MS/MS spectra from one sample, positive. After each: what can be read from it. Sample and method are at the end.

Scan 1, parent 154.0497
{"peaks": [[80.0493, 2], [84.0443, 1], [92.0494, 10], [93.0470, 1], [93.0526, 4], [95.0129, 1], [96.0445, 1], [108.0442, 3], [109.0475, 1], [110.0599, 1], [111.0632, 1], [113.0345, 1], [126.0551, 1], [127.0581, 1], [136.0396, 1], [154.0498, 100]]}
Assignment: Likely formula C7H7NO3 ([M+H]+, ion C7H8NO3+). tR 1.1 min.
Annotated peaks: 154.0498 C7H8NO3+ precursor; 136.0396 C7H6NO2+ loss of H2O; 126.0551 C6H8NO2+ loss of CO; 110.0599 C6H8NO+ loss of CO2; 108.0442 C6H6NO+ loss of CH2O2; 96.0445 C5H6NO+ loss of C2H2O2; 95.0129 C5H3O2+ loss of C2H5NO; 92.0494 C6H6N+ loss of CH2O3; 84.0443 C4H6NO+ loss of C3H2O2; 80.0493 C5H6N+ loss of C2H2O3
Chance of each structure for C7H7NO3 [M+H]+: 5-Aminosalicylic acid, Nc1ccc(O)c(C(=O)O)c1: 0.41; 5-methyl-4-oxo-1H-pyridine-3-carboxylic acid, Cc1c[nH]cc(C(=O)O)c1=O: 0.05; 6-hydroxy-5-iminocyclohexa-1,3-diene-1-carboxylic acid, N=C1C=CC=C(C(=O)O)C1O: 0.03; other: 0.51

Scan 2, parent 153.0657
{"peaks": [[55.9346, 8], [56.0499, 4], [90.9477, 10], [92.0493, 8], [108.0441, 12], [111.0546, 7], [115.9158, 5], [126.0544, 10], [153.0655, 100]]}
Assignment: Likely formula C7H8N2O2 ([M+H]+, ion C7H9N2O2+). tR 1.1 min.
Annotated peaks: 153.0655 C7H9N2O2+ precursor; 126.0544 C6H8NO2+ loss of HCN; 111.0546 C5H7N2O+ loss of C2H2O; 108.0441 C6H6NO+ loss of CH3NO; 92.0493 C6H6N+ loss of CH3NO2; 56.0499 C3H6N+ loss of C4H3NO2
Chance of each structure: 1-(4-amino-5-imino-2-methylidenefuran-3-yl)ethanone, C=C1OC(=N)C(N)=C1C(C)=O as [M+H]+: 0.04; 4-oxo-8-oxa-1-azabicyclo[3.2.1]octane-7-carbonitrile, N#CC1CC2ON1CCC2=O as [M+H]+: 0.03; O=c1[nH]oc2c1C(O)CNCC2 as [M+H-H2O]+ (in silico): 0.03; other: 0.90

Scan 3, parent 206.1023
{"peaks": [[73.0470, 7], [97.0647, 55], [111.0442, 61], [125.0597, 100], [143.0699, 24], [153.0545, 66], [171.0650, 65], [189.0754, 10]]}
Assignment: Likely formula C8H12O5 ([M+NH4]+, ion C8H16NO5+). tR 1.3 min.
Annotated peaks: 189.0754 C8H13O5+ loss of NH3; 171.0650 C8H11O4+ loss of H2O + NH3; 153.0545 C8H9O3+ loss of 2 H2O + NH3; 143.0699 C7H11O3+ loss of CH5NO2; 125.0597 C7H9O2+ loss of CH7NO3; 111.0442 C6H7O2+ loss of C2H9NO3; 97.0647 C6H9O+ loss of C2H7NO4

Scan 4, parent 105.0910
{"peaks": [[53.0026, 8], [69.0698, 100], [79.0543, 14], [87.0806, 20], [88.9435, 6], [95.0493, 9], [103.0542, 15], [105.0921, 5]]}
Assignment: Likely formula C5H12O2 ([M+H]+, ion C5H13O2+). Likely class: Organooxygen compounds. tR 2.0 min.
Annotated peaks: 105.0921 C5H13O2+ precursor; 87.0806 C5H11O+ loss of H2O; 69.0698 C5H9+ loss of 2 H2O
Chance of each structure for C5H12O2 [M+H]+: neopentyl glycol, CC(C)(CO)CO: 0.30; 1,5-Pentanediol, OCCCCCO: 0.20; 3-methylbutane-1,2-diol, CC(C)C(O)CO: 0.08; other: 0.42

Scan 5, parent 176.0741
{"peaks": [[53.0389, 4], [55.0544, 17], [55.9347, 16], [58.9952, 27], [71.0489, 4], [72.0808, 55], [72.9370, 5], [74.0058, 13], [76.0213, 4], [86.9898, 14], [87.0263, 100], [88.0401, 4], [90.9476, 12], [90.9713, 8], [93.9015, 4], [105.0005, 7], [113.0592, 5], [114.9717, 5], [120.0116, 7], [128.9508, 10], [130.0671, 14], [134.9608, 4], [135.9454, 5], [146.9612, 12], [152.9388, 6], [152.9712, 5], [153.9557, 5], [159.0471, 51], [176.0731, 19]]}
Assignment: Likely formula C7H13NO2S ([M+H]+, ion C7H14NO2S+). Likely class: Carboxylic acids and derivatives. tR 2.6 min.
Annotated peaks: 176.0731 C7H14NO2S+ precursor; 159.0471 C7H11O2S+ loss of NH3; 120.0116 C3H6NO2S+ loss of C4H8; 113.0592 C6H9O2+ loss of CH5NS; 105.0005 C3H5O2S+ loss of C4H9N; 87.0263 C4H7S+ loss of C3H7NO2; 86.9898 C3H3OS+ loss of C4H11NO; 74.0058 C2H4NS+ loss of C5H10O2; 72.0808 C4H10N+ loss of C3H4O2S; 71.0489 C4H7O+ loss of C3H7NOS; 58.9952 C2H3S+ loss of C5H11NO2; 55.0544 C4H7+ loss of C3H7NO2S
Chance of each structure for C7H13NO2S [M+H]+: 2-propyl-1,3-thiazolidine-4-carboxylic acid, CCCC1NC(C(=O)O)CS1: 0.10; 2-propan-2-yl-1,3-thiazolidine-4-carboxylic acid, CC(C)C1NC(C(=O)O)CS1: 0.07; other: 0.83

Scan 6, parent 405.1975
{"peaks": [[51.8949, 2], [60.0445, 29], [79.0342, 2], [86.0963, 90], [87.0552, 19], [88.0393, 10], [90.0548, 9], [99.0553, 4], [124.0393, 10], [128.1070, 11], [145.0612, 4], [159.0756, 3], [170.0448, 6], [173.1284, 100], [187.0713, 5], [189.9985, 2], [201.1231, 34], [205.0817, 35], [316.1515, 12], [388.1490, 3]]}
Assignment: Likely formula C16H28N4O8 ([M+H]+, ion C16H29N4O8+). Likely class: Polypeptides. tR 3.1 min.
Annotated peaks: 205.0817 C7H13N2O5+; 201.1231 C9H17N2O3+; 187.0713 C7H11N2O4+; 173.1284 C8H17N2O2+; 170.0448 C7H8NO4+; 145.0612 C5H9N2O3+; 128.1070 C7H14NO+; 124.0393 C6H6NO2+; 90.0548 C3H8NO2+; 88.0393 C3H6NO2+; 87.0552 C3H7N2O+; 86.0963 C5H12N+; 60.0445 C2H6NO+
Chance of each structure for C16H28N4O8 [M+H]+: CC(C)CC(NC(=O)C(N)CO)C(=O)NC(CC(=O)O)C(=O)NC(C)C(=O)O (in silico): 0.17; other: 0.83

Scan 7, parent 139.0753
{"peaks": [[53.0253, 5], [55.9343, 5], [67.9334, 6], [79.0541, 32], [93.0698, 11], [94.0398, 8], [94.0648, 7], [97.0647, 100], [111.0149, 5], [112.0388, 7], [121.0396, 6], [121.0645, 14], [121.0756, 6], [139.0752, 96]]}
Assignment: Composition C8H11O2+; not identified further. tR 3.2 min.
Annotated peaks: 139.0752 C8H11O2+ precursor; 121.0645 C8H9O+ loss of H2O; 97.0647 C6H9O+ loss of C2H2O; 93.0698 C7H9+ loss of CH2O2; 79.0541 C6H7+ loss of C2H4O2

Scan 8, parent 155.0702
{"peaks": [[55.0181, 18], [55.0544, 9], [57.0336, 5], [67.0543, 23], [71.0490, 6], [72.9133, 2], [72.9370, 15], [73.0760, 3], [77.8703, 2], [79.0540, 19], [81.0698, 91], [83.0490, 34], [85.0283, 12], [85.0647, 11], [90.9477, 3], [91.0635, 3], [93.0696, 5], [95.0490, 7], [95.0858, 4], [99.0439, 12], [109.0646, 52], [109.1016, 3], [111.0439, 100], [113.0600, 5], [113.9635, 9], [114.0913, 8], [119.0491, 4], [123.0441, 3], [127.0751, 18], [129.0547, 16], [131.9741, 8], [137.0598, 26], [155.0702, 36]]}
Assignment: Level 3: related to the [M+H-H2O]+ ion of Monomethyl glutaric acid, COC(=O)CCCC(=O)O, with +C2H2 (+26.0157 Da). That gives C8H11O3+. Treat the relationship as a lead only. tR 3.3 min.
Annotated peaks: 155.0702 C8H11O3+ precursor; 137.0598 C8H9O2+ loss of H2O; 129.0547 C6H9O3+ loss of C2H2; 111.0439 C6H7O2+ loss of C2H4O; 109.0646 C7H9O+ loss of CH2O2; 99.0439 C5H7O2+ loss of C3H4O; 95.0490 C6H7O+ loss of C2H4O2; 93.0696 C7H9+ loss of CH2O3; 85.0283 C4H5O2+ loss of C4H6O; 83.0490 C5H7O+ loss of C3H4O2; 81.0698 C6H9+ loss of C2H2O3; 79.0540 C6H7+ loss of C2H4O3; 71.0490 C4H7O+ loss of C4H4O2; 67.0543 C5H7+ loss of C3H4O3; 57.0336 C3H5O+ loss of C5H6O2; 55.0544 C4H7+ loss of C4H4O3; 55.0181 C3H3O+ loss of C5H8O2

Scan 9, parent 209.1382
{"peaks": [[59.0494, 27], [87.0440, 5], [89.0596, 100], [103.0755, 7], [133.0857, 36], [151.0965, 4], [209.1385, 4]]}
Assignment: Likely formula C9H20O5 ([M+H]+, ion C9H21O5+). Likely class: Organooxygen compounds. tR 3.4 min.
Annotated peaks: 209.1385 C9H21O5+ precursor; 151.0965 C6H15O4+ loss of C3H6O; 133.0857 C6H13O3+ loss of C3H8O2; 103.0755 C5H11O2+ loss of C4H10O3; 89.0596 C4H9O2+ loss of C5H12O3; 87.0440 C4H7O2+ loss of C5H14O3; 59.0494 C3H7O+ loss of C6H14O4
Chance of each structure for C9H20O5 [M+H]+: 2-[2-[2-(2-hydroxyethoxy)ethoxy]ethoxy]propan-1-ol, CC(CO)OCCOCCOCCO (in silico): 0.16; COCCOCCOCCOCCO: 0.06; other: 0.78

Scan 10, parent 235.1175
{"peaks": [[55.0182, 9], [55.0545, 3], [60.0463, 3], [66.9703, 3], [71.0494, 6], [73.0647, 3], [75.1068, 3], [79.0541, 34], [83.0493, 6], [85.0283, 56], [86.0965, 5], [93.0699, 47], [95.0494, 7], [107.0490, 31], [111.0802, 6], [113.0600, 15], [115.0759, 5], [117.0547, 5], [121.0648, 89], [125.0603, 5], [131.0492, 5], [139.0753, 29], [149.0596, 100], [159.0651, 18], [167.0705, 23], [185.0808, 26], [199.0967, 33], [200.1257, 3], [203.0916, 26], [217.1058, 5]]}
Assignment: Likely formula C10H18O6 ([M+H]+, ion C10H19O6+). tR 3.4 min.
Annotated peaks: 203.0916 C9H15O5+ loss of CH4O; 199.0967 C10H15O4+ loss of 2 H2O; 185.0808 C9H13O4+ loss of CH6O2; 167.0705 C9H11O3+ loss of CH8O3; 159.0651 C7H11O4+ loss of C3H8O2; 149.0596 C9H9O2+ loss of CH10O4; 139.0753 C8H11O2+ loss of C2H8O4; 131.0492 C9H7O+ loss of CH12O5; 125.0603 C7H9O2+ loss of C3H10O4; 121.0648 C8H9O+ loss of C2H10O5; 117.0547 C5H9O3+ loss of C5H10O3; 115.0759 C6H11O2+ loss of C4H8O4; 113.0600 C6H9O2+ loss of C4H10O4; 111.0802 C7H11O+ loss of C3H8O5; 107.0490 C7H7O+ loss of C3H12O5; 95.0494 C6H7O+ loss of C4H12O5; 93.0699 C7H9+ loss of C3H10O6; 85.0283 C4H5O2+ loss of C6H14O4; 83.0493 C5H7O+ loss of C5H12O5; 79.0541 C6H7+ loss of C4H12O6; 71.0494 C4H7O+ loss of C6H12O5; 55.0182 C3H3O+ loss of C7H16O5

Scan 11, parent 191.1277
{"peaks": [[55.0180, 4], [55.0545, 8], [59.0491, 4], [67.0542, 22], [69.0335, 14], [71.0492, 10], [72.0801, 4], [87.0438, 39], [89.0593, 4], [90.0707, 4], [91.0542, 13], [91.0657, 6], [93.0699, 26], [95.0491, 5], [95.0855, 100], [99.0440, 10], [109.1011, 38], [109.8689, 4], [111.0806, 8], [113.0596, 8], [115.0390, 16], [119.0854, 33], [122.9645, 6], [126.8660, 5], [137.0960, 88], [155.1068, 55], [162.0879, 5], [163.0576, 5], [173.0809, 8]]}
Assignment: Likely formula C9H18O4 ([M+H]+, ion C9H19O4+). tR 3.4 min.
Annotated peaks: 155.1068 C9H15O2+ loss of 2 H2O; 137.0960 C9H13O+ loss of 3 H2O; 119.0854 C9H11+ loss of H8O4; 113.0596 C6H9O2+ loss of C3H10O2; 111.0806 C7H11O+ loss of C2H8O3; 109.1011 C8H13+ loss of CH6O4; 99.0440 C5H7O2+ loss of C4H12O2; 95.0855 C7H11+ loss of C2H8O4; 95.0491 C6H7O+ loss of C3H12O3; 93.0699 C7H9+ loss of C2H10O4; 91.0542 C7H7+ loss of C2H12O4; 89.0593 C4H9O2+ loss of C5H10O2; 87.0438 C4H7O2+ loss of C5H12O2; 71.0492 C4H7O+ loss of C5H12O3; 69.0335 C4H5O+ loss of C5H14O3; 67.0542 C5H7+ loss of C4H12O4; 59.0491 C3H7O+ loss of C6H12O3; 55.0545 C4H7+ loss of C5H12O4

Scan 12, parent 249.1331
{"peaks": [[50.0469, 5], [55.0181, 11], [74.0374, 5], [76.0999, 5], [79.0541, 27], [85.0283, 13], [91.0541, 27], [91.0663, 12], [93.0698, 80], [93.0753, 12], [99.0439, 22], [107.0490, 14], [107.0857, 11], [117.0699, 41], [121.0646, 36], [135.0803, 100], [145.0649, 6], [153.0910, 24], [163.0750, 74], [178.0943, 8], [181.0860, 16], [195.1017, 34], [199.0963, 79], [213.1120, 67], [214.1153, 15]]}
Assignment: Likely formula C11H20O6 ([M+H]+, ion C11H21O6+). tR 3.6 min.
Annotated peaks: 213.1120 C11H17O4+ loss of 2 H2O; 199.0963 C10H15O4+ loss of CH6O2; 195.1017 C11H15O3+ loss of 3 H2O; 181.0860 C10H13O3+ loss of CH8O3; 163.0750 C10H11O2+ loss of CH10O4; 153.0910 C9H13O2+ loss of C2H8O4; 145.0649 C10H9O+ loss of CH12O5; 135.0803 C9H11O+ loss of C2H10O5; 121.0646 C8H9O+ loss of C3H12O5; 117.0699 C9H9+ loss of C2H12O6; 107.0857 C8H11+ loss of C3H10O6; 107.0490 C7H7O+ loss of C4H14O5; 99.0439 C5H7O2+ loss of C6H14O4; 93.0698 C7H9+ loss of C4H12O6; 91.0541 C7H7+ loss of C4H14O6; 85.0283 C4H5O2+ loss of C7H16O4; 79.0541 C6H7+ loss of C5H14O6; 55.0181 C3H3O+ loss of C8H18O5

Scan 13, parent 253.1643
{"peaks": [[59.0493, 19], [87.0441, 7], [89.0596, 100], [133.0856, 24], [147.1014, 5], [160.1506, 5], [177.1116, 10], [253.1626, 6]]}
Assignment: Likely formula C11H24O6 ([M+H]+, ion C11H25O6+). tR 3.6 min.
Annotated peaks: 253.1626 C11H25O6+ precursor; 177.1116 C8H17O4+ loss of C3H8O2; 147.1014 C7H15O3+ loss of C4H10O3; 133.0856 C6H13O3+ loss of C5H12O3; 89.0596 C4H9O2+ loss of C7H16O4; 87.0441 C4H7O2+ loss of C7H18O4; 59.0493 C3H7O+ loss of C8H18O5
Chance of each structure for C11H24O6 [M+H]+: CC(CO)OCCOCCOCCOCCO (in silico): 0.11; other: 0.89

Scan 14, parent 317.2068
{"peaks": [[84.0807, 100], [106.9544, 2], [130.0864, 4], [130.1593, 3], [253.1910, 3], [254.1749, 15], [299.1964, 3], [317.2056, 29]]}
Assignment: Likely formula C15H28N2O5 ([M+H]+, ion C15H29N2O5+). Likely class: Carboxylic acids and derivatives. tR 3.7 min.
Annotated peaks: 317.2056 C15H29N2O5+ precursor; 254.1749 C14H24NO3+ loss of CH5NO2; 130.0864 C6H12NO2+ loss of C9H17NO3; 84.0807 C5H10N+
Chance of each structure for C15H28N2O5 [M+H]+: 9-[[(5S)-5-amino-5-carboxypentyl]amino]-9-oxononanoic acid, NC(CCCCNC(=O)CCCCCCCC(=O)O)C(=O)O: 0.34; 9-[[(1S)-5-amino-1-carboxypentyl]amino]-9-oxononanoic acid, NCCCCC(NC(=O)CCCCCCCC(=O)O)C(=O)O (in silico): 0.13; other: 0.53

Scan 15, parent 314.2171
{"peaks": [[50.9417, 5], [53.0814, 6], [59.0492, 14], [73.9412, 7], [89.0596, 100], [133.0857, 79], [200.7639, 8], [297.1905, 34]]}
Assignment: Likely formula C13H28O7 ([M+NH4]+, ion C13H32NO7+). Likely class: Organooxygen compounds. tR 3.8 min.
Annotated peaks: 297.1905 C13H29O7+ loss of NH3; 133.0857 C6H13O3+ loss of C7H19NO4; 89.0596 C4H9O2+; 59.0492 C3H7O+
Chance of each structure for C13H28O7 [M+NH4]+: hexaethylene glycol monomethyl ether, COCCOCCOCCOCCOCCOCCO: 0.30; OCCCOCCOCCOCCOCCOCCO: 0.25; CC(O)COCCOCCOCCOCCOCCO: 0.07; other: 0.38

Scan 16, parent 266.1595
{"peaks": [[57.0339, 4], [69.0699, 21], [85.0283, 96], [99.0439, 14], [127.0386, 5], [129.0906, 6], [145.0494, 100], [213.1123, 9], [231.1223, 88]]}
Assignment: Likely formula C11H20O6 ([M+NH4]+, ion C11H24NO6+). tR 3.9 min.
Annotated peaks: 231.1223 C11H19O5+ loss of H2O + NH3; 213.1123 C11H17O4+ loss of 2 H2O + NH3; 145.0494 C6H9O4+ loss of C5H15NO2; 129.0906 C7H13O2+ loss of C4H11NO4; 127.0386 C6H7O3+ loss of C5H17NO3; 99.0439 C5H7O2+ loss of C6H17NO4; 85.0283 C4H5O2+ loss of C7H19NO4; 69.0699 C5H9+ loss of C6H15NO6; 57.0339 C3H5O+

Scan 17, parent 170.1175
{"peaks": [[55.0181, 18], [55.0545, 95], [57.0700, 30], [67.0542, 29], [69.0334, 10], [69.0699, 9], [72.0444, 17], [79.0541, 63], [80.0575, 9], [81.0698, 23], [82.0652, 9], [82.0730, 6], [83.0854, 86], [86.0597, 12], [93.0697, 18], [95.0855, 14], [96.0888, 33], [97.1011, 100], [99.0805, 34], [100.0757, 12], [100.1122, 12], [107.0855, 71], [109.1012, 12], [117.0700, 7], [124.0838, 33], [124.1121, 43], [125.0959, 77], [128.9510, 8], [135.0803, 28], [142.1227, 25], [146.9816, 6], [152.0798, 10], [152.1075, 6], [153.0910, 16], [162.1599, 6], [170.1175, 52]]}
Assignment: Composition C9H16NO2+; not identified further. tR 3.9 min.
Annotated peaks: 170.1175 C9H16NO2+ precursor; 153.0910 C9H13O2+ loss of NH3; 152.1075 C9H14NO+ loss of H2O; 142.1227 C8H16NO+ loss of CO; 135.0803 C9H11O+ loss of H2O + NH3; 125.0959 C8H13O+ loss of CH3NO; 124.1121 C8H14N+ loss of CH2O2; 117.0700 C9H9+ loss of 2 H2O + NH3; 109.1012 C8H13+ loss of CH3NO2; 107.0855 C8H11+ loss of CH5NO2; 100.1122 C6H14N+ loss of C3H2O2; 100.0757 C5H10NO+ loss of C4H6O; 99.0805 C6H11O+ loss of C3H5NO; 97.1011 C7H13+ loss of C2H3NO2; 95.0855 C7H11+ loss of C2H5NO2; 93.0697 C7H9+ loss of C2H7NO2; 86.0597 C4H8NO+ loss of C5H8O; 83.0854 C6H11+ loss of C3H5NO2; 82.0652 C5H8N+ loss of C4H8O2; 81.0698 C6H9+ loss of C3H7NO2; 79.0541 C6H7+ loss of C3H9NO2; 72.0444 C3H6NO+ loss of C6H10O; 69.0699 C5H9+ loss of C4H7NO2; 69.0334 C4H5O+ loss of C5H11NO; 67.0542 C5H7+ loss of C4H9NO2; 57.0700 C4H9+ loss of C5H7NO2; 55.0545 C4H7+ loss of C5H9NO2; 55.0181 C3H3O+ loss of C6H13NO

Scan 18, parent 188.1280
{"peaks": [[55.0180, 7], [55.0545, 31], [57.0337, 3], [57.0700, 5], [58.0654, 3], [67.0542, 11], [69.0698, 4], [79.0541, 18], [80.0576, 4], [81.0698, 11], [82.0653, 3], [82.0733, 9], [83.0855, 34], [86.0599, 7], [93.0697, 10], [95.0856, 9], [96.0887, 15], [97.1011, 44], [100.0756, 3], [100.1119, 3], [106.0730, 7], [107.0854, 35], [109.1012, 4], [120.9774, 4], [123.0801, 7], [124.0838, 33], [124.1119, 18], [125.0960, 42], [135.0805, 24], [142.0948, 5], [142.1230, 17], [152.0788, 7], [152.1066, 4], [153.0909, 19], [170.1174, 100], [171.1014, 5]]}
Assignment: Composition C9H18NO3+; not identified further. Likely class: Fatty Acyls. tR 3.9 min.
Annotated peaks: 171.1014 C9H15O3+ loss of NH3; 170.1174 C9H16NO2+ loss of H2O; 153.0909 C9H13O2+ loss of H2O + NH3; 142.1230 C8H16NO+ loss of CH2O2; 135.0805 C9H11O+ loss of 2 H2O + NH3; 125.0960 C8H13O+ loss of CH5NO2; 124.1119 C8H14N+ loss of CH2O2 + H2O; 123.0801 C8H11O+ loss of CH7NO2; 109.1012 C8H13+ loss of CH5NO3; 107.0854 C8H11+ loss of CH7NO3; 97.1011 C7H13+ loss of C2H5NO3; 95.0856 C7H11+ loss of C2H7NO3; 93.0697 C7H9+ loss of C2H9NO3; 86.0599 C4H8NO+ loss of C5H10O2; 83.0855 C6H11+ loss of C3H7NO3; 81.0698 C6H9+ loss of C3H9NO3; 79.0541 C6H7+ loss of C3H11NO3; 69.0698 C5H9+ loss of C4H9NO3; 67.0542 C5H7+ loss of C4H11NO3; 57.0700 C4H9+ loss of C5H9NO3; 55.0545 C4H7+ loss of C5H11NO3; 55.0180 C3H3O+ loss of C6H15NO2

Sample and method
Sample origin: Mus musculus
Acquired on: Q Exactive
Preparation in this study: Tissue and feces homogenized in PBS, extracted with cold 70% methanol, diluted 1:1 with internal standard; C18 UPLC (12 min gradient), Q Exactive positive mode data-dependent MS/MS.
Sample: extract: 70% methanol; material: blood serum; genotype: wild type
Project: BAAT knockout mouse metabolome
Repository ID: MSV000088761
